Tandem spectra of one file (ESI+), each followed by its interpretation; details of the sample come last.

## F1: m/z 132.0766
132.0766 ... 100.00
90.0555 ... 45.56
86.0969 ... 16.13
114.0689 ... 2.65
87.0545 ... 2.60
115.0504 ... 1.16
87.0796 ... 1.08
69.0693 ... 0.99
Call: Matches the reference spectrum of Creatine. Formula C4H9N3O2, ion [M+H]+, structure CN(CC(=O)O)C(=N)N. Compound class: Organic acids and derivatives / Carboxylic acids and derivatives. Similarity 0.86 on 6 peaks. Retention time: 23 s.
Annotated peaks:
- m/z 132.0766 precursor
- m/z 115.0504 C4H7N2O2+ (loss of NH3)
- m/z 90.0555 C3H8NO2+ (loss of CH2N2)
- m/z 87.0545 C3H7N2O+ (loss of CH3NO)

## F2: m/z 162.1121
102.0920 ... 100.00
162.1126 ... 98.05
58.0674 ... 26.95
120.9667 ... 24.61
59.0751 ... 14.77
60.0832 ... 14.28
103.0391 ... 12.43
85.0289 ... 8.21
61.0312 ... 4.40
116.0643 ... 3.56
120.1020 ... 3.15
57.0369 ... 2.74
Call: The ion is C7H16NO3+. (p = 1.00). Retention time: 24 s.
Annotated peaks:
- m/z 162.1126 precursor
- m/z 103.0391 C4H7O3+ (loss of C3H9N)
- m/z 102.0920 C5H12NO+ (loss of C2H4O2)
- m/z 85.0289 C4H5O2+ (loss of C3H11NO)

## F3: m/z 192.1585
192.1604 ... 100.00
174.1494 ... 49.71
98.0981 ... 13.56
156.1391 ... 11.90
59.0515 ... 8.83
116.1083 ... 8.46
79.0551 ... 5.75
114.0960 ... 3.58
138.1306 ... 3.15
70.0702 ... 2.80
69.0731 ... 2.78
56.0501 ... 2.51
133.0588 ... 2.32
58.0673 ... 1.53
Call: C9H21NO3, seen as [M+H]+. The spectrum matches Triisopropanolamine, CC(O)CN(CC(C)O)CC(C)O (MSI level 2). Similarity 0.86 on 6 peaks. Retention time: 28 s.
Annotated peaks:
- m/z 192.1604 precursor
- m/z 174.1494 C9H20NO2+ (loss of H2O)
- m/z 156.1391 C9H18NO+ (loss of 2 H2O)
- m/z 116.1083 C6H14NO+ (loss of C3H8O2)

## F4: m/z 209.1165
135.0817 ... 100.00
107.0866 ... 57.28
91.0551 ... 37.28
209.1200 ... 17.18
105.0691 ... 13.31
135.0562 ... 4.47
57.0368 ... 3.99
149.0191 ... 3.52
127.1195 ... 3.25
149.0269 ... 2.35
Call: The ion is C12H17O3+. (p = 1.00). Retention time: 33 s.
Annotated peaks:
- m/z 209.1200 precursor
- m/z 135.0817 C9H11O+ (loss of C3H6O2)
- m/z 107.0866 C8H11+
- m/z 105.0691 C8H9+
- m/z 91.0551 C7H7+

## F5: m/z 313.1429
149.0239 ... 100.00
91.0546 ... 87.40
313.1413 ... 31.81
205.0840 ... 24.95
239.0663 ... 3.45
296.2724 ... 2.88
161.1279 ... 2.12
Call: Benzyl butyl phthalate, CCCCOC(=O)c1ccccc1C(=O)OCc1ccccc1 or a close isomer (C19H20O4, [M+H]+). (p = 0.96). Retention time: 64 s.
Ranked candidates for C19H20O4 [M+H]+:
- Benzyl butyl phthalate, CCCCOC(=O)c1ccccc1C(=O)OCc1ccccc1 0.42
- other 0.58
Annotated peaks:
- m/z 313.1413 precursor
- m/z 149.0239 C8H5O3+
- m/z 91.0546 C7H7+

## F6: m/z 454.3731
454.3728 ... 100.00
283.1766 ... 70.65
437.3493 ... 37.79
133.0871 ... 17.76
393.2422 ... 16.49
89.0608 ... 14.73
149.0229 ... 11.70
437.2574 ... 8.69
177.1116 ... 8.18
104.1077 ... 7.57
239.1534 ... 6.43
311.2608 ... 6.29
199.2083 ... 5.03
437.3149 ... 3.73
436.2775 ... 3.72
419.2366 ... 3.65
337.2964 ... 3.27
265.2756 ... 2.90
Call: C23H52NO7+; most likely C23H48O7 as [M+NH4]+. No structure assigned. Class: Organooxygen compounds. (p = 0.93). Retention time: 84 s.
Ranked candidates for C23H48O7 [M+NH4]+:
- CCCCCCCCCCCOCCOCCOCCOCCOCCOCCO 0.39
- CCCCCCCCCC(C)OCCOCCOCCOCCOCCOCCO (in silico) 0.03
- other 0.58
Annotated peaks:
- m/z 454.3728 precursor
- m/z 437.3493 C23H49O7+ (loss of NH3)
- m/z 283.1766 C12H27O7+
- m/z 177.1116 C8H17O4+
- m/z 133.0871 C6H13O3+
- m/z 89.0608 C4H9O2+

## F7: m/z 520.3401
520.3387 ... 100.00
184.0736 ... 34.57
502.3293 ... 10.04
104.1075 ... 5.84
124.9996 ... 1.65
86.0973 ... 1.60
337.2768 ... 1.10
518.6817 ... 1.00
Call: Fragments are those of a lysophosphatidylcholine. Mass fits LPC 18:2, C26H50NO7P, as [M+H]+. Retention time: 85 s.
Annotated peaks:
- m/z 520.3387 precursor
- m/z 502.3293 C26H49NO6P+ (loss of H2O)
- m/z 184.0736 C5H15NO4P+
- m/z 124.9996 C2H6O4P+
- m/z 104.1075 C5H14NO+
- m/z 86.0973 C5H12N+

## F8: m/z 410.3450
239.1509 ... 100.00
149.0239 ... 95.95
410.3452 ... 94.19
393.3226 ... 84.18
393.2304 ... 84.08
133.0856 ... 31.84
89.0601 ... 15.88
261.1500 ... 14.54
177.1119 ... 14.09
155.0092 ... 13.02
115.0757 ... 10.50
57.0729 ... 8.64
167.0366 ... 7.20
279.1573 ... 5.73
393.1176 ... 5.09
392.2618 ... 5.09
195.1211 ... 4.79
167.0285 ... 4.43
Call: C21H48NO6+; most likely C21H44O6 as [M+NH4]+. No structure assigned. Class: Organooxygen compounds. (p = 0.97). Retention time: 87 s.
Ranked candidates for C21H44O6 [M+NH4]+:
- 2-[2-[2-[2-(2-undecoxyethoxy)ethoxy]ethoxy]ethoxy]ethanol, CCCCCCCCCCCOCCOCCOCCOCCOCCO 0.38
- CCCCCCC(C)CCCOCCOCCOCCOCCOCCO 0.10
- CCCCCCCC(C)CCOCCOCCOCCOCCOCCO 0.10
- CC(C)CCCCCCCCOCCOCCOCCOCCOCCO 0.04
- CCCCC(CC)CCCCOCCOCCOCCOCCOCCO 0.03
- other 0.35
Annotated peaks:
- m/z 410.3452 precursor
- m/z 393.3226 C21H45O6+ (loss of NH3)
- m/z 239.1509 C10H23O6+
- m/z 115.0757 C6H11O2+

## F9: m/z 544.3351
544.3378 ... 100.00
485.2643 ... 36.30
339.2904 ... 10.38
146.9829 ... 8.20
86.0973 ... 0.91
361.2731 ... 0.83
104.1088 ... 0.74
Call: C26H52NNaO7P+; most likely C26H52NO7P as [M+Na]+. No structure assigned. Class: Glycerophospholipids. (p = 0.99). Retention time: 105 s.
Annotated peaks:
- m/z 544.3378 precursor
- m/z 485.2643 C23H43NaO7P+ (loss of C3H9N)
- m/z 339.2904 C21H39O3+
- m/z 146.9829 C2H5NaO4P+

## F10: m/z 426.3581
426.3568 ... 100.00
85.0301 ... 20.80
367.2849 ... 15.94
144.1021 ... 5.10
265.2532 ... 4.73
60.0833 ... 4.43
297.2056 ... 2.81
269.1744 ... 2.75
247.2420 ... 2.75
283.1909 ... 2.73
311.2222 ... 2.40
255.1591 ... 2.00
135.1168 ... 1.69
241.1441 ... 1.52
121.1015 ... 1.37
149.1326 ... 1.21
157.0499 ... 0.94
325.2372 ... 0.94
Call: Fragments are those of a acylcarnitine. Mass fits CAR 18:1, C25H47NO4, as [M+H]+. The chain is known only by its carbons and double bonds. Retention time: 110 s.
Annotated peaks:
- m/z 426.3568 precursor
- m/z 367.2849 C22H39O4+ (loss of C3H9N)
- m/z 325.2372 C19H33O4+
- m/z 311.2222 C18H31O4+
- m/z 297.2056 C17H29O4+
- m/z 283.1909 C16H27O4+
- m/z 269.1744 C15H25O4+
- m/z 265.2532 C18H33O+
- m/z 255.1591 C14H23O4+
- m/z 247.2420 C18H31+
- m/z 241.1441 C13H21O4+
- m/z 157.0499 C7H9O4+
- m/z 149.1326 C11H17+
- m/z 144.1021 C7H14NO2+
- m/z 135.1168 C10H15+
- m/z 121.1015 C9H13+

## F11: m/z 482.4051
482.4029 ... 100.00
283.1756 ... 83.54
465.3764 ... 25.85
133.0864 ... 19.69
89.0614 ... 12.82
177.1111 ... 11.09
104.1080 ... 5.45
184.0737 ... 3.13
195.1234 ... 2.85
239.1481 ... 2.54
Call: C25H56NO7+; most likely C25H52O7 as [M+NH4]+. No structure assigned. Class: Organooxygen compounds. (p = 0.94). Retention time: 127 s.
Ranked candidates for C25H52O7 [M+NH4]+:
- CCCCCCCCCCCCCOCCOCCOCCOCCOCCOCCO 0.20
- CCCCCCCCCCCC(C)OCCOCCOCCOCCOCCOCCO (in silico) 0.10
- other 0.70
Annotated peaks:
- m/z 482.4029 precursor
- m/z 465.3764 C25H53O7+ (loss of NH3)
- m/z 283.1756 C12H27O7+

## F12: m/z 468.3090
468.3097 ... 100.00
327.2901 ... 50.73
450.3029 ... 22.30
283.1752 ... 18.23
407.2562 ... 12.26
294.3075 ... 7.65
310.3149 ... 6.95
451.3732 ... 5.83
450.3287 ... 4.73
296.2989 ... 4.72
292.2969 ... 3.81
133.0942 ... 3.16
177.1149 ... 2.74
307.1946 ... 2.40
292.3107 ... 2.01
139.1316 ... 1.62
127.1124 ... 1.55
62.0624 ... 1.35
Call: lysophosphatidylethanolamine; LPE 17:0; C22H46NO7P; [M+H]+. Retention time: 131 s.
Annotated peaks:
- m/z 468.3097 precursor
- m/z 407.2562 C20H40O6P+ (loss of C2H7NO)
- m/z 327.2901 C20H39O3+

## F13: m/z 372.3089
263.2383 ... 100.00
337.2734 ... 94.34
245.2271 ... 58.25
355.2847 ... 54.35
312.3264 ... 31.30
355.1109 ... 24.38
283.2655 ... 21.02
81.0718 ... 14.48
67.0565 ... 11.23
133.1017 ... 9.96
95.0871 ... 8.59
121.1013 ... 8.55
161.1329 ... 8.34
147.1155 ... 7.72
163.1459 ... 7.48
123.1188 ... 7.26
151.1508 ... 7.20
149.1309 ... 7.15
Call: The ion is C21H42NO4+. (p = 1.00). Retention time: 135 s.
Annotated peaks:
- m/z 355.2847 C21H39O4+ (loss of NH3)
- m/z 337.2734 C21H37O3+ (loss of H2O + NH3)
- m/z 283.2655 C18H35O2+ (loss of C3H7NO2)
- m/z 263.2383 C18H31O+
- m/z 245.2271 C18H29+
- m/z 161.1329 C12H17+
- m/z 133.1017 C10H13+
- m/z 121.1013 C9H13+

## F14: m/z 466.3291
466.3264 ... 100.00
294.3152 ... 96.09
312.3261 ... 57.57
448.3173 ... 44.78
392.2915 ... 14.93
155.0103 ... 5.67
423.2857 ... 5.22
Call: Lipid LPE O-18:1 (C23H48NO6P, [M+H]+), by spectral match. Double-bond position and branching are not determined. Compound class: ether lysophosphatidylethanolamine. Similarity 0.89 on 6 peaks. Retention time: 176 s.
Annotated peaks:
- m/z 466.3264 precursor
- m/z 392.2915 C20H43NO4P+ (loss of C3H6O2)
- m/z 312.3261 C20H42NO+
- m/z 294.3152 C20H40N+
- m/z 155.0103 C3H8O5P+

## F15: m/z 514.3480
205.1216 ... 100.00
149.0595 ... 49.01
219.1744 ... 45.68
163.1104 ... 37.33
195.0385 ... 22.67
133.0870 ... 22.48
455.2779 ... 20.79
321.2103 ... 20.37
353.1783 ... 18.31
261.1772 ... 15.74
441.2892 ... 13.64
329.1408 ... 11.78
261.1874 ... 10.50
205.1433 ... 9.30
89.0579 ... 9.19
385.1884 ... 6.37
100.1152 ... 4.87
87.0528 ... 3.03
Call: The ion is C31H48NO5+. (p = 0.95). Retention time: 179 s.
Annotated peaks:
- m/z 455.2779 C28H39O5+ (loss of C3H9N)
- m/z 441.2892 C27H39NO4+•
- m/z 329.1408 C19H21O5+
- m/z 321.2103 C22H27NO+•
- m/z 219.1744 C15H23O+
- m/z 205.1433 C10H21O4+
- m/z 205.1216 C13H17O2+
- m/z 149.0595 C9H9O2+

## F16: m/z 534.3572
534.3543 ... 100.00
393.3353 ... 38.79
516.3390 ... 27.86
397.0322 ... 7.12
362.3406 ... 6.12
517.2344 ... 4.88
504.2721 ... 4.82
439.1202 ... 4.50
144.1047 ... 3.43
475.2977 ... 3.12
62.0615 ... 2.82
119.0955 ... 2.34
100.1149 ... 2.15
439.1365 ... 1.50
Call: LPE 22:2, C27H52NO7P, [M+H]+; lysophosphatidylethanolamine by its class-specific fragments. Retention time: 179 s.
Annotated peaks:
- m/z 534.3543 precursor
- m/z 393.3353 C25H45O3+
- m/z 362.3406 C24H44NO+

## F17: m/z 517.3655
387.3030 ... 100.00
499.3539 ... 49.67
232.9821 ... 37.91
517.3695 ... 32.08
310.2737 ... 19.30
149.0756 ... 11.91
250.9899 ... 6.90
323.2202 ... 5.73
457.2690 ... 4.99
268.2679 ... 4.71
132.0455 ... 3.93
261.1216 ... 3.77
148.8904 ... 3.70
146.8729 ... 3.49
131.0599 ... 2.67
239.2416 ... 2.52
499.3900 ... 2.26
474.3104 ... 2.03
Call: C27H53N2O5S+; most likely C27H52N2O5S as [M+H]+. No structure assigned. (p = 0.97). Retention time: 195 s.
Ranked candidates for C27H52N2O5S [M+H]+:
- CCCCCCCCCCCCCCCC(=O)SCCNC(=O)CCNC(=O)C(O)C(C)(C)CO (in silico) 0.15
- other 0.85
Annotated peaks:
- m/z 517.3695 precursor
- m/z 323.2202 C19H31O4+
- m/z 310.2737 C19H36NO2+
- m/z 149.0756 C5H13N2OS+

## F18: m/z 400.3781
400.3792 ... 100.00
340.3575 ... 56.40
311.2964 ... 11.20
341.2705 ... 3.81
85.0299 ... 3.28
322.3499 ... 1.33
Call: The ion is C24H50NO3+. (p = 0.95). Retention time: 196 s.
Annotated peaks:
- m/z 400.3792 precursor
- m/z 340.3575 C22H46NO+ (loss of C2H4O2)
- m/z 311.2964 C20H39O2+ (loss of C4H11NO)

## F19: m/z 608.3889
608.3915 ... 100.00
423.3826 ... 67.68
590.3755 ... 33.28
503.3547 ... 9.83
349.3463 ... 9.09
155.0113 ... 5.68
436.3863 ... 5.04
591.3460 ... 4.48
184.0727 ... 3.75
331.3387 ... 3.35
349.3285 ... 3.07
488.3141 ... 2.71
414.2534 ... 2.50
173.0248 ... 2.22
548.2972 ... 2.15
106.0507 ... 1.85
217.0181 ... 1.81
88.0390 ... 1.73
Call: The ion is C30H59NO9P+. Class: Glycerophospholipids. (p = 0.99). Retention time: 205 s.
Annotated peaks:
- m/z 608.3915 precursor
- m/z 488.3141 C25H47NO6P+
- m/z 423.3826 C27H51O3+
- m/z 349.3463 C24H45O+
- m/z 331.3387 C24H43+
- m/z 184.0727 C5H15NO4P+
- m/z 155.0113 C3H8O5P+

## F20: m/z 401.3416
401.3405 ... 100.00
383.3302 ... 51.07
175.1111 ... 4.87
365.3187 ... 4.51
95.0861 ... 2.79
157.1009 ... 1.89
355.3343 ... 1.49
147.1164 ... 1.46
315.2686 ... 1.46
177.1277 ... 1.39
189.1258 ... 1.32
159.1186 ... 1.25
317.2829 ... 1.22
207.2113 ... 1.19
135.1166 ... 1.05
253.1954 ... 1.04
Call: The ion is C27H45O2+. Class: Steroids and steroid derivatives. (p = 1.00). Retention time: 212 s.
Annotated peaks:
- m/z 401.3405 precursor
- m/z 383.3302 C27H43O+ (loss of H2O)
- m/z 365.3187 C27H41+ (loss of 2 H2O)
- m/z 175.1111 C12H15O+
- m/z 95.0861 C7H11+

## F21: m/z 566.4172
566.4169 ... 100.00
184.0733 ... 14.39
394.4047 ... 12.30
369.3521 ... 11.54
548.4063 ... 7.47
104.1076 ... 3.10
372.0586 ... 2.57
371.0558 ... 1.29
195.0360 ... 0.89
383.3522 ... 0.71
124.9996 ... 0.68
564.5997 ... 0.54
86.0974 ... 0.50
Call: LPC 21:0, C29H60NO7P, [M+H]+; lysophosphatidylcholine by its class-specific fragments. Retention time: 242 s.
Annotated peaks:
- m/z 566.4169 precursor
- m/z 548.4063 C29H59NO6P+ (loss of H2O)
- m/z 394.4047 C26H52NO+
- m/z 383.3522 C24H47O3+
- m/z 369.3521 C27H45+
- m/z 184.0733 C5H15NO4P+
- m/z 124.9996 C2H6O4P+
- m/z 104.1076 C5H14NO+

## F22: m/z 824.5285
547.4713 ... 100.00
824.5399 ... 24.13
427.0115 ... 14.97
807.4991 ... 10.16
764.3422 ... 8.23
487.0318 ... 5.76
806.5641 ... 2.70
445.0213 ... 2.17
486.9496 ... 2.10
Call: [M+NH4]+ of PI 32:2, C41H75O13P (rule-based lipid annotation). Retention time: 273 s.
Annotated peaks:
- m/z 824.5399 precursor
- m/z 807.4991 C41H76O13P+ (loss of NH3)
- m/z 547.4713 C35H63O4+

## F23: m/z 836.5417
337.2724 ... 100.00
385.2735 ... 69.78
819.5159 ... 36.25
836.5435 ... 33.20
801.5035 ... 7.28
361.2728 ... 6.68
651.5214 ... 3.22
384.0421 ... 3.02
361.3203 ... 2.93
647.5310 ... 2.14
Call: C46H79NO10P+; most likely C46H75O10P as [M+NH4]+. No structure assigned. (p = 0.98). Retention time: 275 s.
Annotated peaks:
- m/z 836.5435 precursor
- m/z 819.5159 C46H76O10P+ (loss of NH3)
- m/z 801.5035 C46H74O9P+ (loss of H2O + NH3)
- m/z 361.2728 C23H37O3+
- m/z 337.2724 C21H37O3+

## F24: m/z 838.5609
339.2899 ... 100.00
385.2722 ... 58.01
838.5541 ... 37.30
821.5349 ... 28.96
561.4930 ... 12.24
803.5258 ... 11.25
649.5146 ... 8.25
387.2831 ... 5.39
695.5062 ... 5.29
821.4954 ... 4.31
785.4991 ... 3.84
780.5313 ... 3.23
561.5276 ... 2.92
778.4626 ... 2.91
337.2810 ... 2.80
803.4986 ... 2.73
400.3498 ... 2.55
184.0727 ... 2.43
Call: Ion formula probably C46H81NO10P+. Retention time: 305 s.
Annotated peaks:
- m/z 838.5541 precursor
- m/z 821.5349 C46H78O10P+ (loss of NH3)
- m/z 803.5258 C46H76O9P+ (loss of H2O + NH3)
- m/z 339.2899 C21H39O3+

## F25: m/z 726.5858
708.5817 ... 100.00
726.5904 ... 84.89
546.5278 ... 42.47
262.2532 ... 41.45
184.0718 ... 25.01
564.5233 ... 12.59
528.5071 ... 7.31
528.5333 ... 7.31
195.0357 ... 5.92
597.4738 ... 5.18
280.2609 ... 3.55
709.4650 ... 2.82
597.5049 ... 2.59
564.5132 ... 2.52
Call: C42H80NO8+; most likely C42H79NO8 as [M+H]+. No structure assigned. (p = 0.96). Retention time: 308 s.
Annotated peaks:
- m/z 726.5904 precursor
- m/z 708.5817 C42H78NO7+ (loss of H2O)
- m/z 597.4738 C35H65O7+
- m/z 546.5278 C36H68NO2+
- m/z 528.5333 C33H70NO3+
- m/z 262.2532 C18H32N+

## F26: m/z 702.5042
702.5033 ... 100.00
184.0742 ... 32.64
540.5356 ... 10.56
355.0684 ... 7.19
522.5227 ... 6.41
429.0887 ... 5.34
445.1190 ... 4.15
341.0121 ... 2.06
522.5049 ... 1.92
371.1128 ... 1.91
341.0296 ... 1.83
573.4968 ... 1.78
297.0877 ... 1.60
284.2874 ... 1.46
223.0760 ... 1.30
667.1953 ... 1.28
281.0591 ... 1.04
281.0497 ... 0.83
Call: Lipid: PC 30:2 (C38H72NO8P, [M+H]+). Sum composition; the individual chains are not resolved. Retention time: 310 s.
Annotated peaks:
- m/z 702.5033 precursor
- m/z 540.5356 C34H70NO3+
- m/z 522.5227 C34H68NO2+
- m/z 522.5049 C37H64N+
- m/z 297.0877 C14H18O5P+
- m/z 184.0742 C5H15NO4P+

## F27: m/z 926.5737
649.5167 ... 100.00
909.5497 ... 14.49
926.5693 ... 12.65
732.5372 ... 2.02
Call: Lipid: PI 40:7 (C49H81O13P, [M+NH4]+). Retention time: 316 s.
Annotated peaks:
- m/z 926.5693 precursor
- m/z 909.5497 C49H82O13P+ (loss of NH3)

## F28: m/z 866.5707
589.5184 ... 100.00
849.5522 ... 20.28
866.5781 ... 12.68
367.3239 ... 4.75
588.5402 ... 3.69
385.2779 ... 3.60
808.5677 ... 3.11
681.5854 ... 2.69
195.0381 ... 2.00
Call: phosphatidylinositol; PI 35:2; C44H81O13P; [M+NH4]+. Only the total of carbons and double bonds is known. Retention time: 336 s.
Annotated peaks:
- m/z 866.5781 precursor
- m/z 849.5522 C44H82O13P+ (loss of NH3)
- m/z 589.5184 C38H69O4+

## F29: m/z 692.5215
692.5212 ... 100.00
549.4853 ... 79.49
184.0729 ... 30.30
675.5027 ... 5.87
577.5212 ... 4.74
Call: The ion is C37H75NO8P+. Class: Glycerophospholipids. (p = 0.92). Retention time: 342 s.
Annotated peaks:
- m/z 692.5212 precursor
- m/z 549.4853 C35H65O4+
- m/z 184.0729 C5H15NO4P+

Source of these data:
Species: Mus musculus
Genotype: db/+ heterozygote
Strain: BKS (C57BLKS/J)
Method: QTOF positive mode
Material: sciatic nerve
Time: 36 weeks of age
Treatment: high-fat diet (54% kcal lard)
Data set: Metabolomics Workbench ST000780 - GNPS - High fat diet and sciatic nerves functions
